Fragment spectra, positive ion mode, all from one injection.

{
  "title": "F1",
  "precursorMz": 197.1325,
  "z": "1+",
  "peakList": [[81.070, 5, "C6H9+ loss of C9H8"], [117.070, 9, "C9H9+ loss of C6H8"], [129.070, 10, "C10H9+ loss of C5H8"], [138.066, 3], [141.070, 43, "C11H9+ loss of C4H8"], [155.085, 51, "C12H11+ loss of C3H6"], [168.093, 5], [169.101, 28, "C13H13+ loss of C2H4"], [182.109, 3], [197.132, 100, "precursor"]]
}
Composition C15H17+; not identified further. Observed at 4.2 min.

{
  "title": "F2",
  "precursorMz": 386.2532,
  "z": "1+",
  "peakList": [[76.039, 32, "C2H6NO2+"], [81.070, 21, "C6H9+"], [133.101, 21, "C10H13+"], [145.101, 19, "C11H13+"], [257.190, 21, "C18H25O+ loss of C2H11NO5"], [275.200, 73, "C18H27O2+ loss of C2H9NO4"], [304.226, 100, "C19H30NO2+ loss of CH6O4"], [322.237, 49, "C19H32NO3+ loss of CH2O2 + H2O"], [332.221, 21, "C20H30NO3+ loss of 3 H2O"], [350.233, 96, "C20H32NO4+ loss of 2 H2O"]]
}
C20H36NO6+; most likely C20H35NO6 as [M+H]+. No structure assigned. Class: Carboxylic acids and derivatives. Observed at 3.8 min.

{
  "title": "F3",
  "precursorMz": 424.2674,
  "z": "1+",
  "peakList": [[143.085, 2, "C11H11+"], [181.101, 1], [289.008, 2], [317.210, 1], [333.987, 2], [334.235, 4, "C18H33NNaO3+ loss of C3H6O3"], [335.219, 9, "C18H32NaO4+ loss of C3H7NO2"], [353.230, 15, "C18H34NaO5+ loss of C3H5NO"], [406.256, 35, "C21H37NNaO5+ loss of H2O"], [424.267, 100, "precursor"]]
}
C21H39NNaO6+; most likely C21H39NO6 as [M+Na]+. No structure assigned. Observed at 3.8 min.

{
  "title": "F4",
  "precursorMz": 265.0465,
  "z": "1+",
  "peakList": [[86.006, 13, "C3H4NS+ loss of C9H9NOS"], [99.014, 7], [100.022, 51, "C4H6NS+ loss of C8H7NOS"], [112.021, 14, "C5H6NS+ loss of C7H7NOS"], [137.005, 27, "C7H5OS+ loss of C5H8N2S"], [146.009, 22, "C5H8NS2+ loss of C7H5NO"], [178.032, 6, "C9H8NOS+ loss of C3H5NS"], [180.048, 58, "C9H10NOS+ loss of C3H3NS"], [190.032, 11, "C10H8NOS+ loss of C2H5NS"], [265.046, 100, "precursor"]]
}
C12H13N2OS2+; most likely C12H12N2OS2 as [M+H]+. No structure assigned. Observed at 4.5 min.
Candidates for C12H12N2OS2 [M+H]+, with the chance of each: Oc1ccccc1C1=NC(C2N=CCS2)CS1 (in silico) 0.15 | other 0.85

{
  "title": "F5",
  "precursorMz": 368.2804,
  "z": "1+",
  "peakList": [[79.054, 5, "C6H7+"], [81.070, 11, "C6H9+"], [90.055, 100, "C3H8NO2+"], [93.070, 8, "C7H9+"], [95.085, 12, "C7H11+"], [107.085, 6, "C8H11+"], [109.101, 7, "C8H13+"], [121.101, 9, "C9H13+"], [135.117, 7, "C10H15+"], [261.221, 9, "C18H29O+ loss of C3H9NO3"]]
}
Composition C21H38NO4+; not identified further. Class: Carboxylic acids and derivatives. Observed at 3.8 min.

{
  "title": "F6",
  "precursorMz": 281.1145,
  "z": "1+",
  "peakList": [[100.021, 4], [102.017, 4], [137.096, 15, "C9H13O+ loss of C7H5NaO2"], [151.111, 6, "C10H15O+ loss of C6H3NaO2"], [161.096, 2], [165.091, 5, "C10H13O2+ loss of C6H5NaO"], [179.107, 15, "C11H15O2+ loss of C5H3NaO"], [207.101, 49, "C12H15O3+ loss of C4H3Na"], [263.164, 30], [281.114, 100, "precursor"]]
}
Composition C16H18NaO3+; not identified further. This ion alone may not settle the call. Observed at 4.2 min.

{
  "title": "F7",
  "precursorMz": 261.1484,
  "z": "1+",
  "peakList": [[81.070, 13, "C6H9+ loss of C10H12O3"], [85.028, 34], [117.070, 45, "C9H9+ loss of C7H12O3"], [129.070, 18, "C10H9+ loss of C6H12O3"], [131.085, 14, "C10H11+ loss of C6H10O3"], [141.070, 43, "C11H9+ loss of C5H12O3"], [143.085, 13, "C11H11+ loss of C5H10O3"], [155.085, 57, "C12H11+ loss of C4H10O3"], [169.101, 30, "C13H13+ loss of C3H8O3"], [197.132, 100, "C15H17+ loss of CH2O2 + H2O"]]
}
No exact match. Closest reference: 4-hydroxy-6-(hydroxymethyl)-10-methyl-3-methylidene-3a,4,5,8,9,11a-hexahydrocyclodeca[b]furan-2-one, C=C1C(=O)OC2C=C(C)CCC=C(CO)CC(O)C12 ([M+H-H2O]+ 247.1329), shifted by +14.0157 (+CH2). 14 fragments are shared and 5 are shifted. That gives C16H21O3+. Treat the relationship as a lead only. Observed at 4.2 min.

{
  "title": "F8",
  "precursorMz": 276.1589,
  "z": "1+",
  "peakList": [[99.044, 15, "C5H7O2+ loss of C11H15NO"], [143.085, 43, "C11H11+ loss of C5H11NO3"], [169.101, 24, "C13H13+ loss of C3H9NO3"], [181.101, 15, "C14H13+ loss of C2H9NO3"], [195.117, 69, "C15H15+ loss of CH7NO3"], [197.096, 22, "C14H13O+ loss of C2H9NO2"], [205.101, 13, "C16H13+ loss of H9NO3"], [213.127, 100, "C15H17O+ loss of CH5NO2"], [223.112, 32, "C16H15O+ loss of 2 H2O + NH3"], [241.122, 54, "C16H17O2+ loss of H2O + NH3"]]
}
C16H22NO3+; most likely C16H18O3 as [M+NH4]+. No structure assigned. Observed at 4.4 min.

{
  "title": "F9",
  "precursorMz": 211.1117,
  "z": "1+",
  "peakList": [[129.070, 3], [141.070, 15, "C11H9+ loss of C4H6O"], [153.070, 87, "C12H9+ loss of C3H6O"], [154.077, 5], [167.085, 50, "C13H11+ loss of C2H4O"], [169.101, 100, "C13H13+ loss of C2H2O"], [178.078, 11, "C14H10+•"], [183.117, 4, "C14H15+ loss of CO"], [193.101, 21, "C15H13+ loss of H2O"], [211.112, 67, "precursor"]]
}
Composition C15H15O+; not identified further. Observed at 3.9 min.

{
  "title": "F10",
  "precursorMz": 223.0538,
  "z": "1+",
  "peakList": [[86.006, 8, "C3H4NS+ loss of C7H7NO2"], [87.014, 5], [104.016, 100, "C3H6NOS+ loss of C7H5NO"], [120.044, 23, "C7H6NO+ loss of C3H5NOS"], [149.023, 3], [179.085, 3], [181.101, 4], [190.032, 4], [195.117, 4], [223.054, 73, "precursor"]]
}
C10H11N2O2S+; most likely C10H10N2O2S as [M+H]+. No structure assigned. Observed at 3.9 min.
Candidates for C10H10N2O2S [M+H]+, with the chance of each: pulicatin G, NC(=O)C1CSC(c2ccccc2O)=N1 0.14 | ON=CC1CSC(c2ccccc2O)=N1 (in silico) 0.05 | other 0.81

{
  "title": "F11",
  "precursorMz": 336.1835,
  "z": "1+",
  "peakList": [[97.028, 4], [167.107, 32, "C10H15O2+ loss of C5H15NO3S"], [181.122, 3], [185.117, 11, "C10H17O3+ loss of C5H13NO2S"], [237.185, 100, "C15H25O2+ loss of H5NO3S"], [319.157, 2]]
}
Precursor ion composition C15H30NO5S+; no structure assigned. Observed at 4.1 min.

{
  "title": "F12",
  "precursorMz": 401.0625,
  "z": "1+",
  "peakList": [[146.060, 3], [163.021, 27, "C9H7OS+"], [204.978, 3], [208.043, 4], [282.058, 100, "C16H12NO2S+ loss of C3H5NO2S"], [309.070, 3], [310.052, 16, "C17H12NO3S+ loss of C2H5NOS"], [327.078, 2], [383.050, 9, "C19H15N2O3S2+ loss of H2O"], [401.062, 27, "precursor"]]
}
C19H17N2O4S2+; most likely C19H16N2O4S2 as [M+H]+. No structure assigned. Observed at 4.3 min.

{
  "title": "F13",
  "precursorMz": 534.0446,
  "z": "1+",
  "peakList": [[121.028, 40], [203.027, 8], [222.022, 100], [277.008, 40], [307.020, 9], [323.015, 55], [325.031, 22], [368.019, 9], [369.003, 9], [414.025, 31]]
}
Unknown. Observed at 4.3 min.

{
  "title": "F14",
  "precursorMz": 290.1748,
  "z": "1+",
  "peakList": [[101.060, 7, "C5H9O2+ loss of C12H15NO"], [111.045, 7], [152.073, 5], [155.086, 6, "C12H11+ loss of C5H13NO3"], [167.086, 7], [195.117, 100, "C15H15+ loss of C2H9NO3"], [213.127, 10, "C15H17O+ loss of C2H7NO2"], [223.112, 9, "C16H15O+ loss of CH9NO2"], [241.123, 29, "C16H17O2+ loss of CH7NO"], [259.132, 9, "C16H19O3+ loss of CH5N"]]
}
Ion formula probably C17H24NO3+. Observed at 4.3 min.

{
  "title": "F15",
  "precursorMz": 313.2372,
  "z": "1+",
  "peakList": [[81.070, 85, "C6H9+"], [93.070, 58, "C7H9+"], [95.085, 75, "C7H11+"], [107.085, 46, "C8H11+"], [109.101, 98, "C8H13+"], [121.101, 67, "C9H13+ loss of C9H20O4"], [123.117, 55, "C9H15+ loss of C9H18O4"], [135.117, 47, "C10H15+ loss of C8H18O4"], [173.117, 49], [277.215, 100, "C18H29O2+ loss of 2 H2O"]]
}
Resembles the [M+H-H2O]+ spectrum of FA 18:2;O3 (m/z 311.2217); the precursor differs by +H2. 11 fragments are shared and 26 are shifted. That gives C18H33O4+. Suggests two more hydrogens (a reduced form). Treat the relationship as a lead only. Observed at 3.8 min.

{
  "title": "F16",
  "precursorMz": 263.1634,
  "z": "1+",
  "peakList": [[85.065, 100, "C5H9O+ loss of C11H14O2"], [91.054, 42, "C7H7+ loss of C9H16O3"], [105.070, 55, "C8H9+ loss of C8H14O3"], [111.080, 47, "C7H11O+ loss of C9H12O2"], [119.085, 86, "C9H11+ loss of C7H12O3"], [143.085, 42, "C11H11+ loss of C5H12O3"], [147.080, 38, "C10H11O+ loss of C6H12O2"], [161.096, 69, "C11H13O+ loss of C5H10O2"], [163.112, 47, "C11H15O+ loss of C5H8O2"], [263.164, 72, "precursor"]]
}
Composition C16H23O3+; not identified further. Observed at 4.4 min.
Candidates for C16H24O4 [M+H-H2O]+, with the chance of each: CC1CCCC=CC2CC(O)CC2C(O)C=CC(=O)O1 0.16 | CCC(O)C=CC1CCC(=O)C1CC=CCCC(=O)O 0.08 | other 0.76

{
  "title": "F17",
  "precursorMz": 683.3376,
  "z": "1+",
  "peakList": [[308.120, 4], [326.132, 9], [388.184, 5, "C18H27N3NaO5+"], [427.195, 10], [473.200, 10], [540.279, 7], [586.285, 15], [598.320, 7, "C29H45N5NaO7+ loss of C3H3NO2"], [665.325, 3, "C32H46N6NaO8+ loss of H2O"], [683.337, 100, "precursor"]]
}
C32H48N6NaO9+; most likely C32H48N6O9 as [M+Na]+. No structure assigned. Observed at 3.9 min.

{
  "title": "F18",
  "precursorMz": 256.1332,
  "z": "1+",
  "peakList": [[144.080, 12, "C10H10N+ loss of C6H8O2"], [170.096, 10, "C12H12N+ loss of C4H6O2"], [172.075, 13, "C11H10NO+ loss of C5H8O"], [195.104, 11, "C14H13N+•"], [196.112, 10, "C14H14N+ loss of C2H4O2"], [210.128, 19, "C15H16N+ loss of CH2O2"], [214.123, 26, "C14H16NO+ loss of C2H2O"], [228.138, 30, "C15H18NO+ loss of CO"], [238.122, 27, "C16H16NO+ loss of H2O"], [256.133, 100, "precursor"]]
}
Composition C16H18NO2+; not identified further. Observed at 4.5 min.

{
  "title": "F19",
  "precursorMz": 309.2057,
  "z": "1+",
  "peakList": [[97.065, 7, "C6H9O+"], [165.091, 40, "C10H13O2+ loss of C8H16O2"], [167.107, 13, "C10H15O2+ loss of C8H14O2"], [179.107, 9, "C11H15O2+ loss of C7H14O2"], [235.206, 17, "C16H27O+ loss of C2H2O3"], [245.190, 5, "C17H25O+ loss of CH2O2 + H2O"], [249.185, 8, "C16H25O2+ loss of C2H4O2"], [263.200, 100, "C17H27O2+ loss of CH2O2"], [291.195, 19, "C18H27O3+ loss of H2O"], [309.205, 30, "precursor"]]
}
Ion formula probably C18H29O4+. Observed at 4.2 min.

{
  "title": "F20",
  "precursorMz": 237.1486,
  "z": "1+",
  "peakList": [[97.065, 20, "C6H9O+ loss of C8H12O2"], [111.044, 13, "C6H7O2+ loss of C8H14O"], [111.080, 4], [125.060, 69, "C7H9O2+ loss of C7H12O"], [127.075, 9, "C7H11O2+ loss of C7H10O"], [153.091, 25, "C9H13O2+ loss of C5H8O"], [167.107, 10, "C10H15O2+ loss of C4H6O"], [181.159, 16, "C12H21O+ loss of C2O2"], [209.153, 100, "C13H21O2+ loss of CO"], [237.148, 29, "precursor"]]
}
Composition C14H21O3+; not identified further. Observed at 3.9 min.

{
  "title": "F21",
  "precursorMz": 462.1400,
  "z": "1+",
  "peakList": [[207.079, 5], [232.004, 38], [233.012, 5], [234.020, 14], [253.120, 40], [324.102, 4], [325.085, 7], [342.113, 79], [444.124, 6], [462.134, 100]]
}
No confident match or formula. Observed at 4.4 min.

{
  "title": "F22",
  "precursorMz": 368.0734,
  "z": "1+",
  "peakList": [[112.021, 4], [169.043, 3], [173.071, 13, "C10H9N2O+ loss of C5H9NO3S2"], [190.032, 100, "C10H8NOS+ loss of C5H10N2O3S"], [207.059, 9, "C10H11N2OS+ loss of C5H7NO3S"], [215.048, 13, "C8H11N2O3S+ loss of C7H7NOS"], [222.004, 4, "C10H8NOS2+ loss of C5H10N2O3"], [265.046, 8, "C12H13N2OS2+ loss of C3H5NO3"], [334.085, 4], [368.073, 41, "precursor"]]
}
C15H18N3O4S2+; most likely C15H17N3O4S2 as [M+H]+. No structure assigned. Class: Carboxylic acids and derivatives. Observed at 3.7 min.
Candidates for C15H17N3O4S2 [M+H]+, with the chance of each: O=C(O)CNC(=O)C1CSC(C2CSC(c3ccccc3O)=N2)N1 (in silico) 0.15 | other 0.85

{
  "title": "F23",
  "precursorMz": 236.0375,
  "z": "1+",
  "peakList": [[120.044, 3], [190.032, 100, "C10H8NOS+ loss of CH2O2"], [222.022, 23, "C10H8NO3S+ loss of CH2"], [236.037, 11, "precursor"]]
}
C11H10NO3S+; most likely C11H9NO3S as [M+H]+. No structure assigned. Observed at 4.4 min.
Candidates for C11H9NO3S [M+H]+, with the chance of each: O=C(O)C1CSC2c3ccccc3C(=O)N12 0.13 | 2-(4-hydroxy-2-phenyl-1,3-thiazol-5-yl)acetic acid, O=C(O)Cc1sc(-c2ccccc2)nc1O 0.07 | Cc1sc(-c2ccccc2O)nc1C(=O)O (in silico) 0.05 | other 0.75

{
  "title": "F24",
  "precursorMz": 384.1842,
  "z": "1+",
  "peakList": [[102.055, 32, "C4H8NO2+"], [134.027, 42, "C4H8NO2S+"], [153.037, 17, "C8H9OS+"], [193.032, 40, "C10H9O2S+ loss of C9H21NO3"], [211.042, 46, "C10H11O3S+ loss of C9H19NO2"], [263.109, 12, "C15H19O2S+ loss of C4H11NO3"], [283.063, 81, "C13H15O5S+ loss of C6H15N"], [338.178, 44, "C18H28NO3S+ loss of CH2O2"], [353.142, 31, "C18H25O5S+ loss of CH5N"], [384.182, 100, "precursor"]]
}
Ion formula probably C19H30NO5S+. Observed at 3.9 min.

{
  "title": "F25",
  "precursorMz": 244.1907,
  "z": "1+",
  "peakList": [[85.065, 16, "C5H9O+ loss of C8H17NO2"], [121.101, 2], [153.091, 5], [167.107, 2], [181.158, 3], [184.120, 2], [191.143, 11, "C13H19O+ loss of 2 H2O + NH3"], [209.153, 100, "C13H21O2+ loss of H2O + NH3"], [226.131, 2]]
}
C13H26NO3+; most likely C13H22O3 as [M+NH4]+. No structure assigned. Observed at 3.9 min.

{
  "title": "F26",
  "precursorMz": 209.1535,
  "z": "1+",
  "peakList": [[85.065, 22, "C5H9O+ loss of C8H12O"], [93.070, 13, "C7H9+ loss of C6H12O2"], [107.085, 15, "C8H11+ loss of C5H10O2"], [121.101, 14, "C9H13+ loss of C4H8O2"], [131.085, 12, "C10H11+ loss of C3H10O2"], [149.096, 10, "C10H13O+ loss of C3H8O"], [153.091, 22, "C9H13O2+ loss of C4H8"], [191.035, 26], [191.143, 40, "C13H19O+ loss of H2O"], [209.153, 100, "precursor"]]
}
Composition C13H21O2+; not identified further. Observed at 4.1 min.

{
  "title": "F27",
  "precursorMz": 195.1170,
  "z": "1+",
  "peakList": [[81.070, 13, "C6H9+ loss of C9H6"], [93.070, 8, "C7H9+ loss of C8H6"], [117.070, 8, "C9H9+ loss of C6H6"], [141.070, 6, "C11H9+ loss of C4H6"], [153.070, 21, "C12H9+ loss of C3H6"], [165.070, 21, "C13H9+ loss of C2H6"], [166.078, 12, "C13H10+•"], [167.085, 32, "C13H11+ loss of C2H4"], [180.093, 29, "C14H12+•"], [195.117, 100, "precursor"]]
}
Composition C15H15+; not identified further. Observed at 3.7 min.

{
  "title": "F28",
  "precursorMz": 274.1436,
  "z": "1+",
  "peakList": [[144.081, 5, "C10H10N+ loss of C6H10O3"], [172.075, 7, "C11H10NO+ loss of C5H10O2"], [186.091, 6, "C12H12NO+ loss of C4H8O2"], [186.127, 5, "C13H16N+ loss of C3H4O3"], [196.112, 6, "C14H14N+ loss of C2H6O3"], [210.128, 10, "C15H16N+ loss of CH2O2 + H2O"], [214.122, 14, "C14H16NO+ loss of C2H4O2"], [228.138, 25, "C15H18NO+ loss of CH2O2"], [238.122, 18, "C16H16NO+ loss of 2 H2O"], [256.133, 100, "C16H18NO2+ loss of H2O"]]
}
C16H20NO3+; most likely C16H19NO3 as [M+H]+. No structure assigned. Observed at 4.5 min.
Candidates for C16H19NO3 [M+H]+, with the chance of each: CCC1(CCC(=O)O)OCCc2c1[nH]c1ccccc21 0.15 | Prodolic acid, CCCC1(CC(=O)O)OCCc2c1[nH]c1ccccc21 0.13 | other 0.72

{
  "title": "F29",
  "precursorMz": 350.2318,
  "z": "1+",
  "peakList": [[81.070, 11, "C6H9+"], [90.055, 100, "C3H8NO2+"], [93.070, 10, "C7H9+"], [95.085, 13, "C7H11+"], [107.085, 9, "C8H11+"], [121.101, 10, "C9H13+"], [135.117, 9, "C10H15+"], [261.221, 14, "C18H29O+ loss of C2H3NO3"], [275.200, 13, "C18H27O2+ loss of C2H5NO2"], [304.227, 24, "C19H30NO2+ loss of CH2O2"]]
}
Composition C20H32NO4+; not identified further. Observed at 3.9 min.

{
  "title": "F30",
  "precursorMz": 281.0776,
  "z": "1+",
  "peakList": [[141.070, 2], [169.101, 5, "C13H13+ loss of H4N2OS2"], [173.071, 4], [188.094, 67, "C11H12N2O+•"], [189.101, 2], [201.102, 62, "C12H13N2O+ loss of CH4S2"], [202.110, 3], [235.090, 100, "C12H15N2OS+ loss of CH2S"], [281.077, 16, "precursor"]]
}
Level 4: C13H16N2OS2 | [M+H]+. Observed at 4.5 min.

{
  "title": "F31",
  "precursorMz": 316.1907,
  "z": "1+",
  "peakList": [[90.055, 100, "C3H8NO2+"], [128.062, 5], [143.085, 98, "C11H11+ loss of C8H15NO3"], [167.086, 3], [171.080, 6, "C12H11O+ loss of C7H15NO2"], [199.148, 5, "C15H19+ loss of C4H7NO3"], [209.132, 17, "C16H17+ loss of C3H9NO3"], [227.143, 31, "C16H19O+ loss of C3H7NO2"], [270.185, 3], [316.190, 4, "precursor"]]
}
Composition C19H26NO3+; not identified further. Class: Carboxylic acids and derivatives. Observed at 3.8 min.

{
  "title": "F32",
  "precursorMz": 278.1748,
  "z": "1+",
  "peakList": [[81.070, 8, "C6H9+ loss of C10H15NO3"], [117.070, 34, "C9H9+ loss of C7H15NO3"], [141.070, 21, "C11H9+ loss of C5H15NO3"], [155.085, 29], [169.101, 17, "C13H13+ loss of C3H11NO3"], [197.132, 100, "C15H17+ loss of CH7NO3"], [207.117, 9, "C16H15+ loss of H9NO3"], [225.127, 13, "C16H17O+ loss of 2 H2O + NH3"], [243.138, 10, "C16H19O2+ loss of H2O + NH3"], [261.148, 28, "C16H21O3+ loss of NH3"]]
}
C16H24NO3+; most likely C16H20O3 as [M+NH4]+. No structure assigned. Observed at 4.2 min.

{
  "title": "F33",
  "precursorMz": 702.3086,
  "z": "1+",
  "peakList": [[146.027, 3], [327.095, 4, "C15H16N2NaO5+"], [333.990, 4], [345.105, 17], [446.170, 11], [474.165, 3], [492.174, 23], [559.252, 8, "C29H36N4NaO6+ loss of C6H9NO3"], [605.258, 17], [702.311, 100, "precursor"]]
}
C35H45N5NaO9+; most likely C35H45N5O9 as [M+Na]+. No structure assigned. Class: Carboxylic acids and derivatives. Observed at 4.1 min.

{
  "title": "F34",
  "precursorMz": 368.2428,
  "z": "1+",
  "peakList": [[81.070, 12, "C6H9+"], [90.055, 100, "C3H8NO2+"], [93.070, 9, "C7H9+"], [95.085, 14, "C7H11+"], [107.086, 8, "C8H11+"], [109.101, 9, "C8H13+"], [121.101, 11, "C9H13+"], [135.117, 8, "C10H15+"], [190.032, 6], [261.221, 9, "C18H29O+ loss of C2H5NO4"]]
}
Composition C20H34NO5+; not identified further. Observed at 3.8 min.

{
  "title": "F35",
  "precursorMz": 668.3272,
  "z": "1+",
  "peakList": [[293.110, 6], [311.121, 14], [388.184, 4], [412.184, 13], [440.179, 5], [458.189, 20], [485.237, 4, "C23H34N4NaO6+ loss of C9H13NO3"], [525.268, 11, "C26H38N4NaO6+ loss of C6H9NO3"], [571.273, 18], [668.326, 100, "precursor"]]
}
C32H47N5NaO9+; most likely C32H47N5O9 as [M+Na]+. No structure assigned. Observed at 3.9 min.

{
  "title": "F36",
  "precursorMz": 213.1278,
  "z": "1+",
  "peakList": [[81.070, 45, "C6H9+ loss of C9H8O"], [129.070, 88, "C10H9+ loss of C5H8O"], [141.070, 52, "C11H9+ loss of C4H8O"], [143.085, 56, "C11H11+ loss of C4H6O"], [153.070, 36, "C12H9+ loss of C3H8O"], [165.070, 41, "C13H9+ loss of C2H8O"], [167.086, 63, "C13H11+ loss of C2H6O"], [169.101, 98, "C13H13+ loss of C2H4O"], [180.093, 56, "C14H12+•"], [195.117, 100, "C15H15+ loss of H2O"]]
}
Composition C15H17O+; not identified further. Observed at 3.8 min.

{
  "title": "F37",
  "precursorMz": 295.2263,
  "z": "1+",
  "peakList": [[81.070, 43, "C6H9+"], [93.070, 46, "C7H9+"], [95.085, 39, "C7H11+"], [97.101, 37, "C7H13+ loss of C11H18O3"], [99.080, 35, "C6H11O+ loss of C12H20O2"], [107.085, 36, "C8H11+ loss of C10H20O3"], [121.101, 37, "C9H13+ loss of C9H18O3"], [125.096, 35, "C8H13O+ loss of C10H18O2"], [151.112, 38, "C10H15O+ loss of C8H16O2"], [277.216, 100, "C18H29O2+ loss of H2O"]]
}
Composition C18H31O3+; not identified further. Observed at 3.8 min.

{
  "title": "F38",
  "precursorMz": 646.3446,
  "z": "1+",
  "peakList": [[86.096, 7, "C5H12N+"], [116.071, 9, "C5H10NO2+"], [120.081, 100, "C8H10N+"], [229.155, 6, "C11H21N2O3+"], [253.118, 6, "C12H17N2O4+"], [390.202, 2], [400.186, 16, "C21H26N3O5+"], [418.197, 11, "C21H28N3O6+"]]
}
C32H48N5O9+; most likely C32H47N5O9 as [M+H]+. No structure assigned. Observed at 4.0 min.

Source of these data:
Organism or sample type: Pseudomonas
Mass spectrometer: Q Exactive
Preparation in this study: Crude Pseudomonas extract fractionated by SPE (20-100%) and numbered chromatographic fractions; LC-MS/MS on a Q Exactive.
Study design: Bioactivity-guided fractionation of a crude Pseudomonas extract. The extract was separated by solid-phase extraction steps and numbered fractions, which were analysed by LC-MS/MS.
Sample metadata: fraction: 2
Dataset: Fractions Pseudomonas
Repository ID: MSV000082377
